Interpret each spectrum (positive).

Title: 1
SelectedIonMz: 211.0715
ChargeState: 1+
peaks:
  108.0447: 69  # C6H6NO+ loss of C3H5NO3
  136.0392: 100  # C7H6NO2+ loss of C2H5NO2
  137.0707: 5  # C7H9N2O+ loss of C2H2O3
  142.0499: 7  # C6H8NO3+ loss of C3H3NO
  165.0658: 19  # C8H9N2O2+ loss of CH2O2
  211.0715: 14  # C9H11N2O4+ (precursor)
Assignment: The ion is C9H11N2O4+. Class: Carboxylic acids and derivatives. Observed at 102 s.

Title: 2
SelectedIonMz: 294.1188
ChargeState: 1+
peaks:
  84.0445: 7  # C4H6NO+
  98.0604: 6  # C5H8NO+ loss of C6H12O7
  126.0550: 30  # C6H8NO2+ loss of C5H12O6
  138.0548: 100  # C7H8NO2+ loss of C4H12O6
  144.0656: 23  # C6H10NO3+ loss of C5H10O5
  168.0655: 28  # C8H10NO3+ loss of C3H10O5
  186.0760: 28  # C8H12NO4+ loss of C3H8O4
  250.0325: 5
  276.1082: 13  # C11H18NO7+ loss of H2O
Assignment: Level 2: N-Acetylmuramic Acid | C11H19NO8 | [M+H]+ | CC(=O)NC1C(O)OC(CO)C(O)C1OC(C)C(=O)O. Observed at 104 s.

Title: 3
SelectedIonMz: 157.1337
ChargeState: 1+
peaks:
  55.0545: 2  # C4H7+ loss of C4H10N2O
  58.0653: 1  # C3H8N+ loss of C5H9NO
  69.0699: 1  # C5H9+ loss of C3H8N2O
  85.0761: 11  # C4H9N2+ loss of C4H8O
  93.0700: 1  # C7H9+ loss of CH8N2O
  97.0651: 1  # C6H9O+ loss of C2H8N2
  98.0603: 3  # C5H8NO+ loss of C3H9N
  111.0808: 1  # C7H11O+ loss of CH6N2
  115.9643: 1
  126.9554: 1
  139.0865: 3
  140.1068: 10  # C8H14NO+ loss of NH3
  144.9656: 1
  157.1335: 100  # C8H17N2O+ (precursor)
Assignment: Ion C8H17N2O+, likely [M+H]+ of C8H16N2O; structure open. Observed at 104 s.

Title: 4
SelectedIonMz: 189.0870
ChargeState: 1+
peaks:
  72.0444: 15  # C3H6NO+ loss of C4H7NO3
  72.0808: 28  # C4H10N+ loss of C3H3NO4
  90.0552: 100  # C3H8NO2+ loss of C4H5NO2
  100.0396: 54  # C4H6NO2+ loss of C3H7NO2
  101.0713: 7  # C4H9N2O+ loss of C3H4O3
  118.0864: 51  # C5H12NO2+ loss of C2HNO2
  143.1180: 15
  147.0765: 29  # C5H11N2O3+ loss of C2H2O
Assignment: The ion is C7H13N2O4+. Class: Carboxylic acids and derivatives. Observed at 106 s.

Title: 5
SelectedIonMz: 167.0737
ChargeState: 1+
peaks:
  57.0337: 9  # C3H5O+ loss of C3H10O2S
  67.0543: 6  # C5H7+ loss of CH8O3S
  83.0493: 7  # C5H7O+ loss of CH8O2S
  84.9599: 14
  85.0649: 100  # C5H9O+ loss of CH6O2S
  101.0601: 21  # C5H9O2+ loss of CH6OS
  103.0757: 6  # C5H11O2+ loss of CH4OS
  149.0630: 18  # C6H13O2S+ loss of H2O
  167.0730: 12  # C6H15O3S+ (precursor)
Assignment: Ion C6H15O3S+, likely [M+H]+ of C6H14O3S; structure open. Observed at 116 s.
Chance of each structure for C6H14O3S [M+H]+: 15% C[S+]([O-])CCC(O)CCO (in silico); 6% CC(O)C(O)CC[S+](C)[O-] (in silico); 79% not listed

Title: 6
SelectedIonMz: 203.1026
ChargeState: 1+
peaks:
  74.0601: 6  # C3H8NO+ loss of C5H7NO3
  83.0605: 5  # C4H7N2+ loss of C4H8O4
  84.0445: 24  # C4H6NO+ loss of C4H9NO3
  98.0604: 9  # C5H8NO+ loss of C3H7NO3
  101.0713: 4  # C4H9N2O+ loss of C4H6O3
  129.0658: 13  # C5H9N2O2+ loss of C3H6O2
  130.0499: 100  # C5H8NO3+ loss of C3H7NO
  147.0764: 15  # C5H11N2O3+ loss of C3H4O
  157.0972: 4  # C7H13N2O2+ loss of CH2O2
  186.0760: 6  # C8H12NO4+ loss of NH3
Assignment: Ion C8H15N2O4+, likely [M+H]+ of C8H14N2O4; structure open. Class: Carboxylic acids and derivatives. Observed at 118 s.
Chance of each structure for C8H14N2O4 [M+H]+: 16% propionylglutamine, CCC(=O)NC(CCC(N)=O)C(=O)O; 4% 2,2-bis(propanoylamino)acetic acid, CCC(=O)NC(NC(=O)CC)C(=O)O; 80% not listed

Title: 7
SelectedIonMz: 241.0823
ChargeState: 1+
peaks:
  84.0446: 100  # C4H6NO+ loss of C6H7NO4
  130.0499: 43  # C5H8NO3+ loss of C5H5NO2
  241.0817: 29  # C10H13N2O5+ (precursor)
Assignment: The ion is C10H13N2O5+. Class: Carboxylic acids and derivatives. Observed at 128 s.

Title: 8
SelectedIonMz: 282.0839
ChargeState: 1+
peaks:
  97.0287: 100  # C5H5O2+ loss of C5H7N5O3
  115.0392: 5  # C5H7O3+ loss of C5H5N5O2
  168.0515: 14  # C5H6N5O2+ loss of C5H6O3
  282.0834: 46  # C10H12N5O5+ (precursor)
Assignment: Ion C10H12N5O5+, likely [M+H]+ of C10H11N5O5; structure open. Observed at 135 s.
Chance of each structure: 17% Nc1nc2c(nc3n2C2OC(CO3)C(O)C2O)c(=O)[nH]1 as [M+H]+; 14% 8-hydroxyguanosine, Nc1nc2c([nH]c(=O)n2C2OC(CO)C(O)C2O)c(=O)[nH]1 as [M+H-H2O]+; 69% not listed

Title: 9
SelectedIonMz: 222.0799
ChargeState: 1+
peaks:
  56.0497: 12  # C3H6N+ loss of C5H10O4S
  58.0653: 23  # C3H8N+ loss of C5H8O4S
  60.0810: 9  # C3H10N+ loss of C5H6O4S
  74.0237: 9  # C2H4NO2+ loss of C6H12O2S
  91.0544: 9  # C7H7+ loss of CH9NO4S
  112.0759: 27  # C6H10NO+ loss of C2H6O3S
  119.0493: 20  # C8H7O+ loss of H9NO3S
  135.0440: 5  # C8H7O2+ loss of H9NO2S
  158.0812: 100  # C7H12NO3+ loss of CH4OS
  163.0389: 39
  163.0753: 9
  166.0532: 22  # C5H12NO3S+ loss of C3H4O
  178.1225: 22
  222.0813: 5  # C8H16NO4S+ (precursor)
Assignment: Ion C8H16NO4S+, likely [M+H]+ of C8H15NO4S; structure open. Class: Carboxylic acids and derivatives. Observed at 136 s.
Chance of each structure for C8H15NO4S [M+H]+: 20% CCC(=O)NC(CCS(C)=O)C(=O)O (in silico); 80% not listed

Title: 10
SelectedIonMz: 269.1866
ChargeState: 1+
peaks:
  60.0809: 2  # C3H10N+
  70.0650: 1  # C4H8N+ loss of C10H17NO3
  74.0601: 5  # C3H8NO+ loss of C11H17NO2
  98.0603: 9  # C5H8NO+ loss of C9H17NO2
  110.0603: 15  # C6H8NO+ loss of C8H17NO2
  113.9639: 2
  164.1070: 20  # C10H14NO+ loss of C4H11NO2
  166.1227: 6  # C10H16NO+ loss of C4H9NO2
  210.1126: 13  # C11H16NO3+ loss of C3H9N
  227.9956: 4
  251.1043: 2
  251.1386: 3
  251.1759: 2  # C14H23N2O2+ loss of H2O
  269.1859: 100  # C14H25N2O3+ (precursor)
Assignment: The ion is C14H25N2O3+. Observed at 143 s.

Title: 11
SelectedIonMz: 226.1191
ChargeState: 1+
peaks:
  117.9798: 6
  150.0790: 8  # C8H10N2O+•
  151.0865: 7  # C8H11N2O+ loss of C2H5NO2
  161.9695: 9
  162.0550: 5  # C9H8NO2+ loss of CH8N2O
  166.0975: 38  # C8H12N3O+ loss of C2H4O2
  167.0815: 68  # C8H11N2O2+ loss of C2H5NO
  180.0654: 20  # C9H10NO3+ loss of CH6N2
  184.1080: 31  # C8H14N3O2+ loss of C2H2O
  208.0609: 5
  208.1095: 7
  209.0301: 7
  209.0454: 11
  226.1197: 100  # C10H16N3O3+ (precursor)
Assignment: The ion is C10H16N3O3+. Observed at 144 s.

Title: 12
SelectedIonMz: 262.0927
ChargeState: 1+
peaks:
  98.0603: 40  # C5H8NO+ loss of C5H8O6
  101.0236: 20  # C4H5O3+ loss of C6H11NO4
  116.0707: 33  # C5H10NO2+ loss of C5H6O5
  138.0548: 8  # C7H8NO2+ loss of C3H8O5
  144.0655: 100  # C6H10NO3+ loss of C4H6O4
  162.0760: 14  # C6H12NO4+ loss of C4H4O3
  173.0460: 7
  180.0652: 22  # C9H10NO3+ loss of CH6O4
  198.0758: 10  # C9H12NO4+ loss of CH2O2 + H2O
  216.0868: 13  # C9H14NO5+ loss of CH2O2
  244.0817: 12  # C10H14NO6+ loss of H2O
  262.0923: 6  # C10H16NO7+ (precursor)
Assignment: The ion is C10H16NO7+. Class: Carboxylic acids and derivatives. Observed at 145 s.

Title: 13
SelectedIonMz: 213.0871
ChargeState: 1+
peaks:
  55.0181: 6  # C3H3O+ loss of C6H10N2O3
  96.0446: 3  # C5H6NO+ loss of C4H7NO3
  109.0762: 4  # C6H9N2+ loss of C3H4O4
  113.0711: 2  # C5H9N2O+ loss of C4H4O3
  133.0760: 15  # C8H9N2+ loss of CH4O4
  141.0656: 6  # C6H9N2O2+ loss of C3H4O2
  151.0865: 5  # C8H11N2O+ loss of CH2O3
  153.0656: 5  # C7H9N2O2+ loss of C2H4O2
  178.0735: 3
  195.0762: 61  # C9H11N2O3+ loss of H2O
  213.0869: 100  # C9H13N2O4+ (precursor)
Assignment: The ion is C9H13N2O4+. Observed at 147 s.

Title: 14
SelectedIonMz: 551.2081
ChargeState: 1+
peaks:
  98.0601: 6  # C5H8NO+
  120.0809: 6  # C8H10N+
  126.0550: 16  # C6H8NO2+
  138.0549: 100  # C7H8NO2+
  144.0655: 21  # C6H10NO3+
  147.0762: 5  # C5H11N2O3+
  168.0654: 41  # C8H10NO3+
  186.0759: 50  # C8H12NO4+
  219.1129: 5  # C12H15N2O2+
  276.1079: 64  # C11H18NO7+
Assignment: The ion is C22H35N2O14+. Observed at 150 s.

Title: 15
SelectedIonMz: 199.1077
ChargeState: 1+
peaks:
  55.0545: 3  # C4H7+ loss of C5H8N2O3
  71.0604: 14  # C3H7N2+ loss of C6H8O3
  83.0492: 4  # C5H7O+ loss of C4H8N2O2
  95.0605: 11  # C5H7N2+ loss of C4H8O3
  96.0684: 6
  100.0759: 18  # C5H10NO+ loss of C4H5NO2
  109.0762: 3  # C6H9N2+ loss of C3H6O3
  111.0443: 3  # C6H7O2+ loss of C3H8N2O
  135.0914: 3  # C8H11N2+ loss of CH2O2 + H2O
  137.1071: 3  # C8H13N2+ loss of CH2O3
  181.0969: 55  # C9H13N2O2+ loss of H2O
  199.1074: 100  # C9H15N2O3+ (precursor)
Assignment: Best ion formula, uncertain: C9H15N2O3+. Observed at 152 s.

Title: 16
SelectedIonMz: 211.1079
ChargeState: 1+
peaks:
  79.0543: 13  # C6H7+ loss of C4H8N2O3
  81.0700: 11  # C6H9+ loss of C4H6N2O3
  107.0494: 16  # C7H7O+ loss of C3H8N2O2
  122.0601: 58  # C7H8NO+ loss of C3H7NO2
  125.0598: 23  # C7H9O2+ loss of C3H6N2O
  128.9509: 7
  140.0704: 13  # C7H10NO2+ loss of C3H5NO
  146.9613: 6
  150.0550: 19  # C8H8NO2+ loss of C2H7NO
  151.0390: 6  # C8H7O3+ loss of C2H8N2
  168.0654: 45  # C8H10NO3+ loss of C2H5N
  193.0980: 6  # C10H13N2O2+ loss of H2O
  194.1049: 11  # C10H14N2O2+•
  211.1078: 100  # C10H15N2O3+ (precursor)
Assignment: The ion is C10H15N2O3+. Observed at 152 s.

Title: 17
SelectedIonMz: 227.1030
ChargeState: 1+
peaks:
  96.0446: 4  # C5H6NO+ loss of C5H9NO3
  113.0711: 8  # C5H9N2O+ loss of C5H6O3
  137.0708: 11  # C7H9N2O+ loss of C3H6O3
  163.0864: 4  # C9H11N2O+ loss of CH2O2 + H2O
  181.0605: 25  # C8H9N2O3+ loss of C2H6O
  192.0890: 9  # C10H12N2O2+•
  209.0919: 79  # C10H13N2O3+ loss of H2O
  227.1027: 100  # C10H15N2O4+ (precursor)
Assignment: Ion C10H15N2O4+, likely [M+H]+ of C10H14N2O4; structure open. Observed at 155 s.

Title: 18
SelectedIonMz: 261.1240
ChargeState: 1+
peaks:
  86.0964: 3  # C5H12N+ loss of C9H5NO3
  97.0650: 3  # C6H9O+ loss of C8H8N2O2
  98.0603: 15  # C5H8NO+ loss of C9H9NO2
  99.0556: 25  # C4H7N2O+ loss of C10H10O2
  107.0492: 12  # C7H7O+ loss of C7H10N2O2
  139.0388: 3  # C7H7O3+ loss of C7H10N2
  146.0598: 5  # C9H8NO+ loss of C5H9NO2
  177.1031: 4  # C10H13N2O+ loss of C4H4O2
  205.0971: 5  # C11H13N2O2+ loss of C3H4O
  217.0968: 7  # C12H13N2O2+ loss of C2H4O
  233.0925: 3  # C12H13N2O3+ loss of C2H4
  233.1290: 14  # C13H17N2O2+ loss of CO
  243.1059: 4
  261.1239: 100  # C14H17N2O3+ (precursor)
Assignment: The ion is C14H17N2O3+. Class: Carboxylic acids and derivatives. Observed at 161 s.

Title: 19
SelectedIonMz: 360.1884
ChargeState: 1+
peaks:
  70.0651: 27  # C4H8N+
  86.0965: 21  # C5H12N+
  102.0917: 65  # C5H12NO+
  112.0871: 16  # C5H10N3+
  114.0914: 9  # C6H12NO+
  114.1028: 22  # C5H12N3+
  116.0707: 27  # C5H10NO2+
  123.1171: 14  # C9H15+
  156.1132: 10  # C7H14N3O+
  158.0924: 40  # C6H12N3O2+
  175.1188: 37  # C6H15N4O2+ loss of C8H11NO4
  288.2030: 55  # C12H26N5O3+ loss of C2O3
  298.1876: 22  # C13H24N5O3+ loss of CH2O3
  316.1983: 100  # C13H26N5O4+ loss of CO2
Assignment: Ion C14H26N5O6+, likely [M+H]+ of C14H25N5O6; structure open. Observed at 164 s.

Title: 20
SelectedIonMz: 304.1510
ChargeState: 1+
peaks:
  70.0287: 16  # C3H4NO+
  74.0963: 7  # C4H12N+
  84.0445: 6  # C4H6NO+
  86.0965: 100  # C5H12N+
  100.0396: 6  # C4H6NO2+
  127.0502: 23  # C5H7N2O2+ loss of C7H15NO4
  132.1018: 65  # C6H14NO2+ loss of C6H8N2O4
  143.1178: 22  # C7H15N2O+ loss of C5H7NO5
  145.0607: 33  # C5H9N2O3+ loss of C7H13NO3
  173.0556: 35  # C6H9N2O4+ loss of C6H13NO2
  173.0917: 9  # C7H13N2O3+ loss of C5H9NO3
  189.1233: 19  # C8H17N2O3+ loss of C4H5NO3
  240.1346: 34  # C11H18N3O3+ loss of CH2O2 + H2O
  304.1509: 11  # C12H22N3O6+ (precursor)
Assignment: Ion C12H22N3O6+, likely [M+H]+ of C12H21N3O6; structure open. Class: Polypeptides. Observed at 168 s.
Chance of each structure for C12H21N3O6 [M+H]+: 16% Asp-Gly-Leu, CC(C)CC(NC(=O)CNC(=O)C(N)CC(=O)O)C(=O)O; 9% Asp-Gly-Ile, CCC(C)C(NC(=O)CNC(=O)C(N)CC(=O)O)C(=O)O; 75% not listed

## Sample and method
Source given for the study: Cyanobacteria
Mass spectrometer: Q Exactive
Study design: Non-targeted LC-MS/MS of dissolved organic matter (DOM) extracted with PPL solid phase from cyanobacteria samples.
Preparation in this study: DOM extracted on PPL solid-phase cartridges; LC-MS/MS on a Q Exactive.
Material: dissolved organic matter PPL extract
Extract: PPL solid phase extraction
Study: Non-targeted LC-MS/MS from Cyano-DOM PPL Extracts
